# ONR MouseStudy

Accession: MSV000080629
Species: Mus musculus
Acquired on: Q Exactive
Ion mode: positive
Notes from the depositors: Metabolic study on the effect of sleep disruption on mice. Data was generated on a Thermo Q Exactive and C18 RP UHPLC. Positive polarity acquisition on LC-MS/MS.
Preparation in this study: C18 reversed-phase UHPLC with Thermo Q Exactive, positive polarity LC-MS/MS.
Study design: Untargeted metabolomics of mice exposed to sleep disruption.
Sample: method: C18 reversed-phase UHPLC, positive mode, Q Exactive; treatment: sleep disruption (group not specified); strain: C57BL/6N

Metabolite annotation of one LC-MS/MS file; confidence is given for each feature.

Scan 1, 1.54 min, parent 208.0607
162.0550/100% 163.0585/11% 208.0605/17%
C10H10NO4+; most likely C10H9NO4 as [M+H]+. No structure assigned.
Annotated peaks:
  162.0550: C9H8NO2+ loss of CH2O2
  208.0605: precursor

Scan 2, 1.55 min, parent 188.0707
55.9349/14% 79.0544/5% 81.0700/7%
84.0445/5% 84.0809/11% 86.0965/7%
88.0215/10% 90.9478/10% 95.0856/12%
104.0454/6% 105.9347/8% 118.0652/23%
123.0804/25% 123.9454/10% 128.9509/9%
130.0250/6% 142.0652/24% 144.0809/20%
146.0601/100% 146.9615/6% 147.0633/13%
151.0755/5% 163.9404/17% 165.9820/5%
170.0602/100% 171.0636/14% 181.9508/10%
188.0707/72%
Ion formula C11H10NO2+; adduct and structure open.
Annotated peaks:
  79.0544: C6H7+
  84.0445: C4H6NO+
  118.0652: C8H8N+ loss of C3H2O2
  142.0652: C10H8N+ loss of CH2O2
  144.0809: C10H10N+ loss of CO2
  146.0601: C9H8NO+ loss of C2H2O
  170.0602: C11H8NO+ loss of H2O
  188.0707: precursor

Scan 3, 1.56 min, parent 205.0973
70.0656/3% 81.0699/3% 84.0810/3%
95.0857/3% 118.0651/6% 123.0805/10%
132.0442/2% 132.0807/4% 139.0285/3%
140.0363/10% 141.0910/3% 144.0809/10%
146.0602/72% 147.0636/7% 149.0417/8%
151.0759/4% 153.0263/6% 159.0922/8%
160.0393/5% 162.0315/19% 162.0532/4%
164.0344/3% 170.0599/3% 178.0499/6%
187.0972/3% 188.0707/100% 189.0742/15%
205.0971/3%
Level 3: C11H12N2O2 | [M+H]+ | Tryptophan or isomer | NC(Cc1c[nH]c2ccccc12)C(=O)O Ambiguous: O=C(O)CNCc1c[nH]c2ccccc12 fits too.
Annotated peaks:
  118.0651: C8H8N+ loss of C3H5NO2
  132.0807: C9H10N+ loss of C2H3NO2
  144.0809: C10H10N+ loss of CH3NO2
  146.0602: C9H8NO+ loss of C2H5NO
  159.0922: C10H11N2+ loss of CH2O2
  170.0599: C11H8NO+ loss of H2O + NH3
  188.0707: C11H10NO2+ loss of NH3
  205.0971: precursor

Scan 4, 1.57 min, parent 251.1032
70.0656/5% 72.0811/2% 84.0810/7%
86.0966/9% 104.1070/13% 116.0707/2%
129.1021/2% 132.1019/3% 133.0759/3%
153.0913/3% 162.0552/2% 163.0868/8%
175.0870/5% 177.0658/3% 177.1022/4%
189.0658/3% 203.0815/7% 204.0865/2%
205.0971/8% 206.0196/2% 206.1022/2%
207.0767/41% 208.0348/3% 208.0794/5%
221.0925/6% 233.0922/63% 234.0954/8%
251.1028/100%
Ion formula C12H15N2O4+; adduct and structure open.
Annotated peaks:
  70.0656: C4H8N+
  84.0810: C5H10N+
  133.0759: C8H9N2+
  153.0913: C9H13O2+ loss of C3H2N2O2
  163.0868: C9H11N2O+ loss of C3H4O3
  175.0870: C10H11N2O+ loss of C2H4O3
  177.0658: C9H9N2O2+ loss of C3H6O2
  177.1022: C10H13N2O+ loss of C2H2O3
  189.0658: C10H9N2O2+ loss of C2H6O2
  203.0815: C11H11N2O2+ loss of CH4O2
  205.0971: C11H13N2O2+ loss of CH2O2
  207.0767: C10H11N2O3+ loss of C2H4O
  221.0925: C11H13N2O3+ loss of CH2O
  233.0922: C12H13N2O3+ loss of H2O
  251.1028: precursor

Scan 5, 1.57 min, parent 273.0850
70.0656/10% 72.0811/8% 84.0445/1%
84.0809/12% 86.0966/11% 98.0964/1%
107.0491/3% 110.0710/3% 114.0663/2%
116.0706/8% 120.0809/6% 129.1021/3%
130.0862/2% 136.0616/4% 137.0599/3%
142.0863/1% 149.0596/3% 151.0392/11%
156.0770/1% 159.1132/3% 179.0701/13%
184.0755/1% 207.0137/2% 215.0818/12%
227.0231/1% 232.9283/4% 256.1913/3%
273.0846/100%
Ion formula C12H14N2NaO4+; adduct and structure open. This ion alone may not settle the call.
Annotated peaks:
  70.0656: C4H8N+
  72.0811: C4H10N+
  84.0445: C4H6NO+
  84.0809: C5H10N+
  98.0964: C6H12N+
  107.0491: C7H7O+
  116.0706: C5H10NO2+
  120.0809: C8H10N+
  130.0862: C6H12NO2+
  136.0616: C4H10NO4+
  137.0599: C8H9O2+
  142.0863: C7H12NO2+
  149.0596: C9H9O2+
  151.0392: C8H7O3+
  179.0701: C10H11O3+ loss of C2H3N2NaO
  184.0755: C12H10NO+ loss of H4NNaO3
  215.0818: C12H11N2O2+ loss of H3NaO2
  273.0846: precursor

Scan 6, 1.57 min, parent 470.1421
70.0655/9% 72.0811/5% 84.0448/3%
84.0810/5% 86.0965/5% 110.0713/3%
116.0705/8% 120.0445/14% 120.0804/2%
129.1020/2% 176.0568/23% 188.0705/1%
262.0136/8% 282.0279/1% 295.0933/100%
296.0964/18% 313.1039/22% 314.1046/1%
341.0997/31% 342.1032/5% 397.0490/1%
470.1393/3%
C20H20N7O7+; most likely C20H19N7O7 as [M+H]+. No structure assigned. Class: Carboxylic acids and derivatives.
Annotated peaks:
  70.0655: C4H8N+
  72.0811: C4H10N+
  84.0810: C5H10N+
  86.0965: C5H12N+
  116.0705: C5H10NO2+
  120.0445: C7H6NO+
  176.0568: C7H6N5O+
  341.0997: C15H13N6O4+
  470.1393: precursor
Ranked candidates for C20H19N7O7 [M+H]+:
  N=c1nc(O)c2nc(CN(C=O)c3ccc(C(=O)NC(CCC(=O)O)C(=O)O)cc3)cnc2[nH]1: 0.45
  other: 0.55

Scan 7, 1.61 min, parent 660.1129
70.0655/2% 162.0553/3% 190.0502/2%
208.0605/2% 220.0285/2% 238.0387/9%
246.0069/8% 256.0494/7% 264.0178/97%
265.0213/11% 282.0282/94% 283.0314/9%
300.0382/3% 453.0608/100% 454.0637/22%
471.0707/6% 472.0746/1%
No confident match or formula.

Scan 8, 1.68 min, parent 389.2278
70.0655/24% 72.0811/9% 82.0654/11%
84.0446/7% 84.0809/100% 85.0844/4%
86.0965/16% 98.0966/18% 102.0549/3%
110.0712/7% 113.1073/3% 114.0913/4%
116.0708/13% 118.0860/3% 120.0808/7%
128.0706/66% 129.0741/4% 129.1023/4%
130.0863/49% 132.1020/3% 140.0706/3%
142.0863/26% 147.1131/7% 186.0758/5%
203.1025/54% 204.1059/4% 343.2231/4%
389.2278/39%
C18H33N2O7+; most likely C18H32N2O7 as [M+H]+. No structure assigned. Class: Carboxylic acids and derivatives.
Annotated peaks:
  70.0655: C4H8N+
  72.0811: C4H10N+
  82.0654: C5H8N+
  84.0446: C4H6NO+
  84.0809: C5H10N+
  86.0965: C5H12N+
  98.0966: C6H12N+
  116.0708: C5H10NO2+
  120.0808: C8H10N+
  128.0706: C6H10NO2+
  129.1023: C6H13N2O+
  130.0863: C6H12NO2+
  142.0863: C7H12NO2+
  147.1131: C6H15N2O2+
  186.0758: C8H12NO4+
  203.1025: C8H15N2O4+
  389.2278: precursor

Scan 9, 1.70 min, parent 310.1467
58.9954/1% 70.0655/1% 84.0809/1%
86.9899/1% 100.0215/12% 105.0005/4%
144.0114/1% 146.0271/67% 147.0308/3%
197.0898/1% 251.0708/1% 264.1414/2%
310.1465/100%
Formula C16H23NO3S ([M+H]+), rings plus double bonds: 6. No structure assigned.
Annotated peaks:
  100.0215: C4H6NS+
  105.0005: C3H5O2S+
  146.0271: C5H8NO2S+
  310.1465: precursor

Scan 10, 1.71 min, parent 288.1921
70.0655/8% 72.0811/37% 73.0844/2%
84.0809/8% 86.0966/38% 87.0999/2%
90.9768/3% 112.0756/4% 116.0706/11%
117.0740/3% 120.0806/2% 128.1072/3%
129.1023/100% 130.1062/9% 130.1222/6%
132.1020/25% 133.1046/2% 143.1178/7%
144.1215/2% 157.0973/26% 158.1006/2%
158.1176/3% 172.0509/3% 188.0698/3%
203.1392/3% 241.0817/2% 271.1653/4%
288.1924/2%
C13H26N3O4+; most likely C13H25N3O4 as [M+H]+. No structure assigned. Class: Carboxylic acids and derivatives.
Annotated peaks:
  70.0655: C4H8N+
  72.0811: C4H10N+
  84.0809: C5H10N+
  86.0966: C5H12N+
  116.0706: C5H10NO2+
  129.1023: C6H13N2O+
  130.1222: C7H16NO+
  132.1020: C6H14NO2+
  143.1178: C7H15N2O+
  157.0973: C7H13N2O2+
  288.1924: precursor
Ranked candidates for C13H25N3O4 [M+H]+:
  Gly-Val-Leu, CC(C)CC(NC(=O)C(NC(=O)CN)C(C)C)C(=O)O: 0.32
  Gly-Val-Ile, CCC(C)C(NC(=O)C(NC(=O)CN)C(C)C)C(=O)O: 0.07
  other: 0.61

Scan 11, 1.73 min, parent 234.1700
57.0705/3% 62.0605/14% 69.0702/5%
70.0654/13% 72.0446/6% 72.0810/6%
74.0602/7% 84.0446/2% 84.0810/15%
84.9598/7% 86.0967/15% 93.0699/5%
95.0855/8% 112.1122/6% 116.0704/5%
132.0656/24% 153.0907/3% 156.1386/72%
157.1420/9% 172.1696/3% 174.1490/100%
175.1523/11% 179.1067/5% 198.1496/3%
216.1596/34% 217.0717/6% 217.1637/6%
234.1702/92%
C11H24NO4+; most likely C11H23NO4 as [M+H]+. No structure assigned.
Annotated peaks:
  62.0605: C2H8NO+
  69.0702: C5H9+
  70.0654: C4H8N+
  72.0446: C3H6NO+
  72.0810: C4H10N+
  74.0602: C3H8NO+
  84.0810: C5H10N+
  86.0967: C5H12N+
  93.0699: C7H9+
  95.0855: C7H11+
  112.1122: C7H14N+
  116.0704: C5H10NO2+
  132.0656: C5H10NO3+
  156.1386: C9H18NO+ loss of C2H6O3
  174.1490: C9H20NO2+ loss of C2H4O2
  216.1596: C11H22NO3+ loss of H2O
  234.1702: precursor
Ranked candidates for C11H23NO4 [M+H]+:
  CCCCCC(O)C(CC(=O)O)NCCO (in silico): 0.11
  other: 0.89

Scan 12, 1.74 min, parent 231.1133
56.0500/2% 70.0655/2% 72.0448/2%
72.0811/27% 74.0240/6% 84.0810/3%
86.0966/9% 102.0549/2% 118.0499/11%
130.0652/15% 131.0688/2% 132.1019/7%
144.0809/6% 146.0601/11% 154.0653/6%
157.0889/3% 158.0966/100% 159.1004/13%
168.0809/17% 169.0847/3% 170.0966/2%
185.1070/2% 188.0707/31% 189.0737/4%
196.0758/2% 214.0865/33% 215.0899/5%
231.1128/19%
Formula C13H14N2O2, ion [M+H]+. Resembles Tetrahydroharman-3-carboxylic acid (CC1NC(C(=O)O)Cc2c1[nH]c1ccccc21) but not peak for peak; possibly an isomer. Class: Alkaloids and derivatives > Harmala alkaloids.
Annotated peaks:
  56.0500: C3H6N+
  74.0240: C2H4NO2+
  102.0549: C4H8NO2+
  130.0652: C9H8N+
  144.0809: C10H10N+ loss of C3H5NO2
  146.0601: C9H8NO+ loss of C4H7NO
  154.0653: C11H8N+ loss of C2H7NO2
  158.0966: C11H12N+ loss of C2H3NO2
  168.0809: C12H10N+ loss of CH5NO2
  170.0966: C12H12N+ loss of CH3NO2
  185.1070: C12H13N2+ loss of CH2O2
  188.0707: C11H10NO2+ loss of C2H5N
  196.0758: C13H10NO+ loss of H2O + NH3
  214.0865: C13H12NO2+ loss of NH3
  231.1128: precursor

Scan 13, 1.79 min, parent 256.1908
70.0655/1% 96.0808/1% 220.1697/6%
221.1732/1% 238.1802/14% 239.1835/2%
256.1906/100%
C14H26NO3+; most likely C14H25NO3 as [M+H]+. No structure assigned.
Annotated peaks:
  70.0655: C4H8N+
  96.0808: C6H10N+
  220.1697: C14H22NO+ loss of 2 H2O
  238.1802: C14H24NO2+ loss of H2O
  256.1906: precursor

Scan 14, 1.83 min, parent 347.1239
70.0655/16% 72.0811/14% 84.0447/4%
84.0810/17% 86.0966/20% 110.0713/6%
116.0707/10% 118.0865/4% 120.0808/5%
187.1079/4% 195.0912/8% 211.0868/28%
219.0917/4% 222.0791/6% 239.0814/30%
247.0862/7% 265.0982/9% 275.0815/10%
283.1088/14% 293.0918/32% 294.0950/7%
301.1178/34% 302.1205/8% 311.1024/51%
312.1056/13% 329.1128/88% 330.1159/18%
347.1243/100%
Ion formula probably C17H19N2O6+.
Annotated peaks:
  70.0655: C4H8N+
  72.0811: C4H10N+
  84.0447: C4H6NO+
  84.0810: C5H10N+
  86.0966: C5H12N+
  116.0707: C5H10NO2+
  118.0865: C5H12NO2+
  120.0808: C8H10N+
  195.0912: C13H11N2+
  211.0868: C13H11N2O+
  219.0917: C15H11N2+
  239.0814: C14H11N2O2+
  247.0862: C16H11N2O+
  265.0982: C16H13N2O2+ loss of CH6O4
  275.0815: C17H11N2O2+ loss of H8O4
  283.1088: C16H15N2O3+ loss of CH2O2 + H2O
  293.0918: C17H13N2O3+ loss of 3 H2O
  301.1178: C16H17N2O4+ loss of CH2O2
  311.1024: C17H15N2O4+ loss of 2 H2O
  329.1128: C17H17N2O5+ loss of H2O
  347.1243: precursor
Ranked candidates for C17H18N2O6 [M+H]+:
  O=C(O)c1cc2c([nH]c3ccccc32)c(C(O)CC(O)C(O)CO)n1 (in silico): 0.11
  other: 0.89

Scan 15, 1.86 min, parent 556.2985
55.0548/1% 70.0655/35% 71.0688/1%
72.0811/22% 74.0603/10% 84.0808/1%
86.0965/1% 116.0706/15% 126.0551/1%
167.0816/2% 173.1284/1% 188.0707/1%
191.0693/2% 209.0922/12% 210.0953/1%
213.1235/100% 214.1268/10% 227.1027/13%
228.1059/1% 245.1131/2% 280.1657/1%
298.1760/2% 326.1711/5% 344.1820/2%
C25H42N5O9+; most likely C25H41N5O9 as [M+H]+. No structure assigned. Class: Polypeptides.
Annotated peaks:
  70.0655: C4H8N+
  72.0811: C4H10N+
  74.0603: C3H8NO+
  116.0706: C5H10NO2+
  209.0922: C10H13N2O3+
  213.1235: C10H17N2O3+
  227.1027: C10H15N2O4+
  326.1711: C15H24N3O5+
Ranked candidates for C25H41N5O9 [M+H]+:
  CC(=O)NC(C(=O)NC(C(=O)NC(C(=O)N1CCCC1C(=O)N1CCCC1C(=O)O)C(C)C)C(C)O)C(C)O (in silico): 0.20
  other: 0.80

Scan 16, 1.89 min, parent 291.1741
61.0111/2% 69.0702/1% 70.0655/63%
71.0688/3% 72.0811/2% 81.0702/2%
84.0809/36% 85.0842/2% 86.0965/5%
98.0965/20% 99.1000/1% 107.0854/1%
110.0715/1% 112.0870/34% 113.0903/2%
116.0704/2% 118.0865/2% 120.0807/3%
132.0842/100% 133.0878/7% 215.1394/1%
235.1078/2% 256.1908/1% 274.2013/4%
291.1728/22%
C13H27N2O3S+; most likely C13H26N2O3S as [M+H]+. No structure assigned. Class: Carboxylic acids and derivatives.
Annotated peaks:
  70.0655: C4H8N+
  84.0809: C5H10N+
  86.0965: C5H12N+
  98.0965: C6H12N+
  132.0842: C6H14NS+
  291.1728: precursor

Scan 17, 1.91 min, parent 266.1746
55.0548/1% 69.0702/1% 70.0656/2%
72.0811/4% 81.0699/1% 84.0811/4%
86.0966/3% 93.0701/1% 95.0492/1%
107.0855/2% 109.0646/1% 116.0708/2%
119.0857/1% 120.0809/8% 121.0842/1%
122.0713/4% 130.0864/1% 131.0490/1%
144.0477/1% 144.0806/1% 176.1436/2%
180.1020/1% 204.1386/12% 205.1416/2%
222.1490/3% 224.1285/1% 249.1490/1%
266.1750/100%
Ion formula C15H24NO3+; adduct and structure open.
Annotated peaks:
  55.0548: C4H7+
  69.0702: C5H9+
  70.0656: C4H8N+
  72.0811: C4H10N+
  81.0699: C6H9+
  84.0811: C5H10N+
  86.0966: C5H12N+
  93.0701: C7H9+
  95.0492: C6H7O+
  107.0855: C8H11+
  109.0646: C7H9O+
  116.0708: C5H10NO2+
  119.0857: C9H11+
  120.0809: C8H10N+
  130.0864: C6H12NO2+
  131.0490: C9H7O+
  144.0806: C10H10N+
  176.1436: C12H18N+ loss of C3H6O3
  180.1020: C10H14NO2+ loss of C5H10O
  204.1386: C13H18NO+ loss of C2H6O2
  222.1490: C13H20NO2+ loss of C2H4O
  224.1285: C12H18NO3+ loss of C3H6
  249.1490: C15H21O3+ loss of NH3
  266.1750: precursor

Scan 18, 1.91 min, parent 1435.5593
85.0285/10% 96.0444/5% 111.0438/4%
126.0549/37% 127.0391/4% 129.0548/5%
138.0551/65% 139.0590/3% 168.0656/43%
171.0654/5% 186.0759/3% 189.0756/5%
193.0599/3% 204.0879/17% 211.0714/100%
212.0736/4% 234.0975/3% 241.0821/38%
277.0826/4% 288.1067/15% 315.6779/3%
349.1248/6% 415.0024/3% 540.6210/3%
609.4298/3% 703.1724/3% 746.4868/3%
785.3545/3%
Not annotated.

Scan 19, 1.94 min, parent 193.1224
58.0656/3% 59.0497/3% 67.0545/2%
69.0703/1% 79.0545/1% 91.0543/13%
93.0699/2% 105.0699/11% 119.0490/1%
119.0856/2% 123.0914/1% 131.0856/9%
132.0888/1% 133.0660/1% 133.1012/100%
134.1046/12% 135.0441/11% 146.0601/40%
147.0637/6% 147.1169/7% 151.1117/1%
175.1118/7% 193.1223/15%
Ion formula C12H17O2+; adduct and structure open.
Annotated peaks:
  91.0543: C7H7+
  105.0699: C8H9+ loss of C4H8O2
  131.0856: C10H11+ loss of C2H6O2
  133.1012: C10H13+ loss of C2H4O2
  135.0441: C8H7O2+ loss of C4H10
  147.1169: C11H15+ loss of CH2O2
  175.1118: C12H15O+ loss of H2O
  193.1223: precursor

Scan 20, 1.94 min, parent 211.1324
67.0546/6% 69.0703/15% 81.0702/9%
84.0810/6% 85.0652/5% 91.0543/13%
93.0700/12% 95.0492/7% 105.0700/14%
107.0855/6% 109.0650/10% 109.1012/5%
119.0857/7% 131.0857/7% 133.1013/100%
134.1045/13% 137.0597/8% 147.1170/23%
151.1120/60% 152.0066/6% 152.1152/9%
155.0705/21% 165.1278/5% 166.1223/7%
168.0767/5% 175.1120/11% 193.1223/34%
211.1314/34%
Jasmonic acid, C12H18O3, [M+H]+, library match (level 2). SMILES CCC=CCC1C(=O)CCC1CC(=O)O.
Annotated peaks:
  67.0546: C5H7+
  69.0703: C5H9+
  81.0702: C6H9+
  85.0652: C5H9O+
  91.0543: C7H7+
  93.0700: C7H9+
  95.0492: C6H7O+
  105.0700: C8H9+
  107.0855: C8H11+
  109.0650: C7H9O+
  109.1012: C8H13+
  119.0857: C9H11+ loss of C3H8O3
  131.0857: C10H11+ loss of C2H8O3
  133.1013: C10H13+ loss of C2H6O3
  137.0597: C8H9O2+ loss of C4H10O
  147.1170: C11H15+ loss of CH2O2 + H2O
  151.1120: C10H15O+ loss of C2H4O2
  155.0705: C8H11O3+ loss of C4H8
  165.1278: C11H17O+ loss of CH2O2
  175.1120: C12H15O+ loss of 2 H2O
  193.1223: C12H17O2+ loss of H2O
  211.1314: precursor

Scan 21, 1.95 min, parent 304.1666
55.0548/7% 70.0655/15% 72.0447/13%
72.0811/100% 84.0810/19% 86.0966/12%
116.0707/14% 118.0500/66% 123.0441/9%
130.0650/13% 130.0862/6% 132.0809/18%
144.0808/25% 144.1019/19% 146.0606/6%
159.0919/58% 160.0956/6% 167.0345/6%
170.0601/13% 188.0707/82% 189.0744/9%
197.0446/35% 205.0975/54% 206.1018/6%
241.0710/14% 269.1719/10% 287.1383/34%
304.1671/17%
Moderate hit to Val-trp, CC(C)C(N)C(=O)NC(Cc1c[nH]c2ccccc12)C(=O)O; C16H21N3O3 as [M+H]+. The formula is firmer than the structure. Class: Carboxylic acids and derivatives.
Annotated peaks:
  55.0548: C4H7+
  70.0655: C4H8N+
  72.0811: C4H10N+
  84.0810: C5H10N+
  86.0966: C5H12N+
  116.0707: C5H10NO2+
  130.0650: C9H8N+
  130.0862: C6H12NO2+
  132.0809: C9H10N+
  144.0808: C10H10N+
  144.1019: C7H14NO2+
  146.0606: C9H8NO+
  159.0919: C10H11N2+
  170.0601: C11H8NO+
  188.0707: C11H10NO2+
  205.0975: C11H13N2O2+ loss of C5H9NO
  287.1383: C16H19N2O3+ loss of NH3
  304.1671: precursor

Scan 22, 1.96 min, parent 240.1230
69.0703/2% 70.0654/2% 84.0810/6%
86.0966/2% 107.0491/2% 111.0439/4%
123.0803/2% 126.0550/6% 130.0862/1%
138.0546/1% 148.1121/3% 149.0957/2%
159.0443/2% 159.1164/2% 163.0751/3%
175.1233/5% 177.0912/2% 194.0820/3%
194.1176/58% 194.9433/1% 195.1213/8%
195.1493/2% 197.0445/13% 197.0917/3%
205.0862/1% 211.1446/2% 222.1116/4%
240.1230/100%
C12H18NO4+; most likely C12H17NO4 as [M+H]+. No structure assigned.
Annotated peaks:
  84.0810: C5H10N+
  111.0439: C6H7O2+
  126.0550: C6H8NO2+
  148.1121: C10H14N+ loss of C2H4O4
  159.0443: C10H7O2+ loss of C2H11NO2
  163.0751: C10H11O2+ loss of C2H7NO2
  194.0820: C10H12NO3+ loss of C2H6O
  194.1176: C11H16NO2+ loss of CH2O2
  222.1116: C12H16NO3+ loss of H2O
  240.1230: precursor
